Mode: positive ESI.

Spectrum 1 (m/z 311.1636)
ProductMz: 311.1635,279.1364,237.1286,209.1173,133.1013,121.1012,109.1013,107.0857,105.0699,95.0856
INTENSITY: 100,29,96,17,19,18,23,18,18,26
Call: Peaks explained: 237.1286 C17H17O+, 109.1013 C8H13+, 95.0856 C7H11+. Ion formula C20H23O3+; adduct and structure open. Estimated probability 1.00. Observed at 9.7 min.

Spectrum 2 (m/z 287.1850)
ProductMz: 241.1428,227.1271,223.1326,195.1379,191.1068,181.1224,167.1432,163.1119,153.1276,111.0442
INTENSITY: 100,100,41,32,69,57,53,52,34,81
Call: Assigned ions: 241.1428 C13H21O4+, 227.1271 C12H19O4+, 111.0442 C6H7O2+. Likely formula C15H26O5 ([M+H]+, ion C15H27O5+). Estimated probability 0.90. Observed at 9.7 min.

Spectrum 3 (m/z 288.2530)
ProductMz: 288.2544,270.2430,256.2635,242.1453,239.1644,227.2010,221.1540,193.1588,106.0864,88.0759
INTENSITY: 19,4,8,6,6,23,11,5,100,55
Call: Fragment formulas: 227.2010 C14H27O2+, 106.0864 C4H12NO2+, 88.0759 C4H10NO+. Formula C16H33NO3, ion [M+H]+. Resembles Lauryl diethanolamide (C(CC)CCCCCCCCC(=O)N(CCO)CCO) but not peak for peak; possibly an isomer. Branching and double-bond position are not determined by this spectrum. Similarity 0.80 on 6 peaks. Observed at 9.7 min.

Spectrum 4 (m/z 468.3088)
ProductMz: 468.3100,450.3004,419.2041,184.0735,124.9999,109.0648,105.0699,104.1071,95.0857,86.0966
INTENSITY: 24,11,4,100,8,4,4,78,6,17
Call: Main product ions: 184.0735 C5H15NO4P+, 124.9999 C2H6O4P+, 109.0648 C7H9O+, 104.1071 C5H14NO+, 95.0857 C7H11+, 86.0966 C5H12N+. LPC 14:0, C22H46NO7P, [M+H]+; lysophosphatidylcholine by its class-specific fragments. Observed at 9.7 min.

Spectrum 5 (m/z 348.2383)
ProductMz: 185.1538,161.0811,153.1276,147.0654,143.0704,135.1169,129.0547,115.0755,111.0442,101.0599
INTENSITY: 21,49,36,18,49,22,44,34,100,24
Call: Fragment formulas: 161.0811 C7H13O4+, 143.0704 C7H11O3+, 111.0442 C6H7O2+. Likely formula C17H30O6 ([M+NH4]+, ion C17H34NO6+). Estimated probability 1.00. Observed at 9.7 min.

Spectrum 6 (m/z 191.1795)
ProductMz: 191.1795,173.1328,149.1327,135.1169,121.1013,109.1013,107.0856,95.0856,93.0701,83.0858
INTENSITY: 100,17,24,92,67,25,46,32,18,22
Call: Fragment formulas: 149.1327 C11H17+, 135.1169 C10H15+, 121.1013 C9H13+, 109.1013 C8H13+, 107.0856 C8H11+, 95.0856 C7H11+. Ion formula C14H23+; adduct and structure open. Estimated probability 1.00. Observed at 9.7 min.

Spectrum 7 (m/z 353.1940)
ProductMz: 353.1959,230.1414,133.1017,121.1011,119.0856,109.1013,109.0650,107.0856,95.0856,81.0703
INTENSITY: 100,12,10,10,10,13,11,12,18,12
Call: Likely formula C17H30O6 ([M+Na]+, ion C17H30NaO6+). This ion alone may not settle the call. Estimated probability 0.93. Observed at 9.7 min.

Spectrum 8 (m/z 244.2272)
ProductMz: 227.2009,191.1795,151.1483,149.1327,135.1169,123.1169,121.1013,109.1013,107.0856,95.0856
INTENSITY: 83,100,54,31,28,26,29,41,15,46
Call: Peaks explained: 227.2009 C14H27O2+, 191.1795 C14H23+, 151.1483 C11H19+, 95.0856 C7H11+. Ion formula C14H30NO2+; adduct and structure open. Estimated probability 1.00. Observed at 9.7 min.

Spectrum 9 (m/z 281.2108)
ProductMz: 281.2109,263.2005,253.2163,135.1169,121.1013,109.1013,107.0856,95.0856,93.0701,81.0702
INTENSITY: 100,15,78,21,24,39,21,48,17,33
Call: Main product ions: 253.2163 C16H29O2+, 135.1169 C10H15+, 121.1013 C9H13+, 109.1013 C8H13+, 95.0856 C7H11+, 81.0702 C6H9+. Ion formula C17H29O3+; adduct and structure open. Estimated probability 1.00. Observed at 9.7 min.

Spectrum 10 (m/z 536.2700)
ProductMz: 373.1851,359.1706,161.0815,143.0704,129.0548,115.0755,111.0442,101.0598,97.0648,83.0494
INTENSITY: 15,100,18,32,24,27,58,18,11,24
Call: Main product ions: 359.1706 C17H27O8+, 143.0704 C7H11O3+, 115.0755 C6H11O2+, 111.0442 C6H7O2+. Likely formula C24H38O12 ([M+NH4]+, ion C24H42NO12+). Estimated probability 0.98. Observed at 9.7 min.

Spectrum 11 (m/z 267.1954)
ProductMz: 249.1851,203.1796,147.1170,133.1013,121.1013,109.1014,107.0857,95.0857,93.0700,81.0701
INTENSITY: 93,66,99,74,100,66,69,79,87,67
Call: Main product ions: 249.1851 C16H25O2+, 147.1170 C11H15+, 121.1013 C9H13+. Ion formula C16H27O3+; adduct and structure open. Estimated probability 1.00. Observed at 9.8 min.

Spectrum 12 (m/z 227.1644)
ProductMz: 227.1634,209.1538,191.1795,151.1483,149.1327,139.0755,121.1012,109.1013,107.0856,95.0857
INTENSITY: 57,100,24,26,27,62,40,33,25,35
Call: Ion formula C13H23O3+; adduct and structure open. Estimated probability 1.00. Observed at 9.8 min.

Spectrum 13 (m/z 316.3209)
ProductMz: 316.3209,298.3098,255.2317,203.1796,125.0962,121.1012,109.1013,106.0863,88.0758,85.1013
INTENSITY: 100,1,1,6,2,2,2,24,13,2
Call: Ion formula C19H42NO2+; adduct and structure open. Estimated probability 1.00. Observed at 9.8 min.

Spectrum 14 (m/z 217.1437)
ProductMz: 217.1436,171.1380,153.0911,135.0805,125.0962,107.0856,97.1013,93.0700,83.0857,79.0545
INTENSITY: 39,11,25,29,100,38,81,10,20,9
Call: Fragments: 135.0805 C9H11O+, 125.0962 C8H13O+, 107.0856 C8H11+, 97.1013 C7H13+. Ion formula C11H21O4+; adduct and structure open. May be an in-source fragment. Estimated probability 1.00. Observed at 9.8 min.

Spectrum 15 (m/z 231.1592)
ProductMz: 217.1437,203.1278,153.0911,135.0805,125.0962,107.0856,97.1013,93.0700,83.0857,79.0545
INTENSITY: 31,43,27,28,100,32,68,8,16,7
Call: Assigned ions: 153.0911 C9H13O2+, 135.0805 C9H11O+, 125.0962 C8H13O+, 107.0856 C8H11+, 97.1013 C7H13+, 83.0857 C6H11+. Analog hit: Azelaic acid | O=C(O)CCCCCCCC(=O)O | [M+H]+ | delta +42.0470 | +C3H6. Ion C12H23O4+, neutral C12H22O4. Treat the relationship as a lead only. Observed at 9.8 min.

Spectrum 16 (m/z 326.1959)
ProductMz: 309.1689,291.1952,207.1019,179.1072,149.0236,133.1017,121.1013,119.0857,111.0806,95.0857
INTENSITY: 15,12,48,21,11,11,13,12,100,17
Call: Peaks explained: 207.1019 C12H15O3+, 179.1072 C11H15O2+, 111.0806 C7H11O+, 95.0857 C7H11+. Tentative composition C17H28NO5+. Estimated probability 0.88. Observed at 9.8 min.

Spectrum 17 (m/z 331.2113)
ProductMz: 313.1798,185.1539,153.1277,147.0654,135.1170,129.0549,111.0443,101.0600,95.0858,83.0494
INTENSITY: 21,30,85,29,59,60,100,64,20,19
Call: Fragments: 153.1277 C10H17O+, 129.0549 C6H9O3+, 111.0443 C6H7O2+, 101.0600 C5H9O2+. Likely formula C17H30O6 ([M+H]+, ion C17H31O6+). Estimated probability 0.97. Observed at 9.8 min.

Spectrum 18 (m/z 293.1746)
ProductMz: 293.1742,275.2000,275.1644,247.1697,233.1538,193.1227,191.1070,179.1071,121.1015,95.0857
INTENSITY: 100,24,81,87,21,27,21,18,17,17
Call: Main product ions: 275.1644 C17H23O3+, 247.1697 C16H23O2+, 191.1070 C12H15O2+. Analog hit: a known compound | CC(C(=O)O)=C1CCC2(C)CCC(=O)C(C)C2C1=O | [M+H]+ | delta +28.0313 | +C2H4. Formula C17H24O4, [M+H]+. The formula is firmer than the structure. Observed at 9.8 min.

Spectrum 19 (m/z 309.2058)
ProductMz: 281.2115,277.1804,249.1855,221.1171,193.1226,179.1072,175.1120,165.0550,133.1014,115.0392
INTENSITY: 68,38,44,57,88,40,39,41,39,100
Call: Fragment formulas: 281.2115 C17H29O3+, 249.1855 C16H25O2+, 221.1171 C13H17O3+, 193.1226 C12H17O2+, 165.0550 C9H9O3+, 115.0392 C5H7O3+. Ion formula C18H29O4+; adduct and structure open. Estimated probability 0.99. Observed at 9.9 min.

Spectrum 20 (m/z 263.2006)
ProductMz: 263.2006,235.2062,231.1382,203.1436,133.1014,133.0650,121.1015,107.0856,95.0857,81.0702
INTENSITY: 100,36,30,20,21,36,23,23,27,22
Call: Fragments: 235.2062 C16H27O+, 133.0650 C9H9O+. Ion formula C17H27O2+; adduct and structure open. May be an in-source fragment. Estimated probability 1.00. Observed at 9.9 min.

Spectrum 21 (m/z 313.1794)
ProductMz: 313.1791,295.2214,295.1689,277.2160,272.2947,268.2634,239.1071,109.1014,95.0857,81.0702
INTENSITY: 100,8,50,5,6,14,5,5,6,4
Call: Ion formula C20H25O3+; adduct and structure open. Estimated probability 1.00. Observed at 9.9 min.

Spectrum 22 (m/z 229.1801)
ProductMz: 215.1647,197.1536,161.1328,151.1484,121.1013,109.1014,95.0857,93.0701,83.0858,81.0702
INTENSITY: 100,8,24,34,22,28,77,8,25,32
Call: Likely formula C13H24O3 ([M+H]+, ion C13H25O3+). Likely class: Fatty Acyls. Estimated probability 0.99. Observed at 9.9 min.

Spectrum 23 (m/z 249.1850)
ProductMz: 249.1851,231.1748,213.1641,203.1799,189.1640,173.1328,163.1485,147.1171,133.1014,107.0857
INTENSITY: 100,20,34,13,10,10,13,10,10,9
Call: Fragment formulas: 231.1748 C16H23O+, 213.1641 C16H21+, 203.1799 C15H23+, 173.1328 C13H17+, 163.1485 C12H19+, 147.1171 C11H15+. Ion formula C16H25O2+; adduct and structure open. Estimated probability 1.00. Observed at 9.9 min.

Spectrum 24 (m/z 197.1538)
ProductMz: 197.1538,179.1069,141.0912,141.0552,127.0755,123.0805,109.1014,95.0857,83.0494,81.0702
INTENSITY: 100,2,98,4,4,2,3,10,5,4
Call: Assigned ions: 141.0912 C8H13O2+, 95.0857 C7H11+, 83.0494 C5H7O+. Ion formula C12H21O2+; adduct and structure open. Estimated probability 1.00. Observed at 9.9 min.

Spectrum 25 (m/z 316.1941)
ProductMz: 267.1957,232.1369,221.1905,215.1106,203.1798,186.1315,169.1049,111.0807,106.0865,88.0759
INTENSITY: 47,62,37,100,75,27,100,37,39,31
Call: Peaks explained: 215.1106 C11H19O2S+, 203.1798 C15H23+, 169.1049 C10H17S+. Likely formula C16H29NO3S ([M+H]+, ion C16H30NO3S+). Estimated probability 0.85. Observed at 9.9 min.

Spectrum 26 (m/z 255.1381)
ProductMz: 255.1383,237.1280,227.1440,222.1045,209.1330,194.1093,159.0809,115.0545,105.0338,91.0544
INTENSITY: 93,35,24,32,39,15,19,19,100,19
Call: Fragment formulas: 237.1280 C17H17O+, 227.1440 C16H19O+, 209.1330 C16H17+, 105.0338 C7H5O+. Ion formula C17H19O2+; adduct and structure open. Estimated probability 1.00. Observed at 9.9 min.

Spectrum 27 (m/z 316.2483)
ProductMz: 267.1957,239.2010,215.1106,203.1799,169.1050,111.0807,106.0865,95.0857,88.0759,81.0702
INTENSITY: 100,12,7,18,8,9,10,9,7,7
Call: Fragment formulas: 267.1957 C16H27O3+, 239.2010 C15H27O2+, 203.1799 C15H23+, 111.0807 C7H11O+, 95.0857 C7H11+, 81.0702 C6H9+. Ion formula C17H34NO4+; adduct and structure open. Estimated probability 0.94. Observed at 9.9 min.

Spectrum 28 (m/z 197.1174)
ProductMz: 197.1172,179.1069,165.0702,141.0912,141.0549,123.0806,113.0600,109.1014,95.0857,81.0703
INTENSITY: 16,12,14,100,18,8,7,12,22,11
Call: Fragments: 179.1069 C11H15O2+, 141.0912 C8H13O2+, 141.0549 C7H9O3+, 95.0857 C7H11+. Ion formula C11H17O3+; adduct and structure open. Estimated probability 1.00. Observed at 9.9 min.

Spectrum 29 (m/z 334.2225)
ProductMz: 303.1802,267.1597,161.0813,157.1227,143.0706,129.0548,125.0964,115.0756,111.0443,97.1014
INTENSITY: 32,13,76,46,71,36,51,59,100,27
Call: Assigned ions: 161.0813 C7H13O4+, 143.0706 C7H11O3+, 111.0443 C6H7O2+. Likely formula C16H28O6 ([M+NH4]+, ion C16H32NO6+). Likely class: Fatty Acyls. Estimated probability 1.00. Observed at 9.9 min.

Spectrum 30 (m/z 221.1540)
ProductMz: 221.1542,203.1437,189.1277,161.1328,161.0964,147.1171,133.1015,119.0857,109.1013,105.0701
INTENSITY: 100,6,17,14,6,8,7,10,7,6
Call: Fragment formulas: 189.1277 C13H17O+, 161.1328 C12H17+, 119.0857 C9H11+. Ion formula C14H21O2+; adduct and structure open. Estimated probability 1.00. Observed at 10.0 min.

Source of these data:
Source given for the study: environmental samples
Acquired on: Q-Exactive
Preparation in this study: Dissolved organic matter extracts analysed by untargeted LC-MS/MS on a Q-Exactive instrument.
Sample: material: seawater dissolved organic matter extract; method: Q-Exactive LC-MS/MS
Dataset: DOM Scripps Pier - 02162016
Tags: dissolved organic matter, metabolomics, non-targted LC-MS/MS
